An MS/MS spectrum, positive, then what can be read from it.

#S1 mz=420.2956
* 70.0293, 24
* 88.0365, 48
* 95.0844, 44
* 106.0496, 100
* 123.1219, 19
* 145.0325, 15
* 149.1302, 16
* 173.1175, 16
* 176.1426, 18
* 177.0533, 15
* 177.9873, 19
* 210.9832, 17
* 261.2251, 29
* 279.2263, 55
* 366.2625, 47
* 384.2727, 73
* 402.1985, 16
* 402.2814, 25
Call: Composition C21H42NO7+; not identified further. Eluted at 161 s.

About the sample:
Acquired on: Maxis II HD Bruker q-TOF
Preparation in this study: Pooled natural product standards from 96-well plates; single LC method for both polarities; Maxis II HD Bruker q-TOF, positive ESI, data-dependent MS/MS.
Run details: run type: standard
Project: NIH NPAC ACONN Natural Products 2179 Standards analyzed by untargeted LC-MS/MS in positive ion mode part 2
